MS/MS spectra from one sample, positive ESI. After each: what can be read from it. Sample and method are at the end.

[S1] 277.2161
67.0546 <225> C5H7+ / 69.0702 <140> C5H9+ / 71.0858 <296> C5H11+ / 79.0544 <399> C6H7+ / 81.0700 <499> C6H9+ / 83.0858 <89> C6H11+ / 91.0543 <154> C7H7+ / 93.0699 <856> C7H9+ / 95.0855 <348> C7H11+ / 99.0805 <211> C6H11O+ / 105.0699 <170> C8H9+ / 107.0856 <579> C8H11+ / 109.1013 <123> C8H13+ / 119.0853 <131> C9H11+ / 121.1012 <606> C9H13+ / 133.1011 <110> C10H13+ / 135.1169 <829> C10H15+ / 149.1325 <302> C11H17+ / 151.1118 <117> C10H15O+ / 161.1327 <100> C12H17+ / 179.1431 <300> C12H19O+ loss of C6H10O / 277.2160 <999> C18H29O2+ (precursor)
Ion formula C18H29O2+; adduct and structure open. Possibly formed in the source. (p = 1.00). tR 7.5 min.

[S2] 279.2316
67.0546 <919> C5H7+ / 69.0703 <100> C5H9+ / 79.0544 <104> C6H7+ / 81.0701 <990> C6H9+ / 83.0858 <47> C6H11+ / 93.0698 <91> C7H9+ / 95.0856 <999> C7H11+ / 97.1014 <39> / 107.0855 <53> C8H11+ / 109.1013 <816> C8H13+ / 110.1049 <48> / 119.0852 <39> / 121.1016 <49> C9H13+ / 123.1168 <571> C9H15+ / 133.1018 <38> / 135.1169 <50> C10H15+ / 137.1326 <167> C10H17+ / 173.1325 <38> / 192.9111 <55> / 219.0560 <47> / 261.2215 <61> C18H29O+ loss of H2O / 279.2317 <677> C18H31O2+ (precursor)
Ion formula C18H31O2+; adduct and structure open. Class: Fatty Acyls. (p = 1.00). tR 7.5 min.

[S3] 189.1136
51.9342 <29> / 80.0499 <32> C5H6N+ / 92.0342 <38> / 148.0869 <325> C8H10N3+ loss of C2H3N / 172.0875 <148> C10H10N3+ loss of NH3 / 189.1140 <999> C10H13N4+ (precursor)
Ion formula C10H13N4+; adduct and structure open. (p = 0.98). tR 9.0 min.

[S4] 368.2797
55.0420 <52> / 71.0857 <64> C5H11+ / 81.0701 <57> C6H9+ / 82.9451 <51> / 93.0302 <50> / 95.0856 <57> C7H11+ / 97.1007 <49> C7H13+ / 135.1167 <64> C10H15+ / 154.1230 <72> C9H16NO+ / 186.1492 <59> C10H20NO2+ / 196.1349 <52> / 266.3111 <61> / 291.2303 <87> / 308.2578 <999> C19H34NO2+ loss of C2H4O2 / 308.2918 <62> / 350.2686 <60> C21H36NO3+ loss of H2O
Ion formula C21H38NO4+; adduct and structure open. (p = 0.99). tR 6.5 min.

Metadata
Source: Mus musculus
Instrument: Q Exactive
Preparation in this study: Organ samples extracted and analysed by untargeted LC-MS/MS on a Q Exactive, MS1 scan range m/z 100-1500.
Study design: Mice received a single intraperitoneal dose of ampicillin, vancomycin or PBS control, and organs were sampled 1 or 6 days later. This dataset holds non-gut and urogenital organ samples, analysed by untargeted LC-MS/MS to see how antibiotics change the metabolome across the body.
Sex: female
Material: blood
Dataset: ABX 3D Mouse Plates 22-28
Tags: 3DMouse
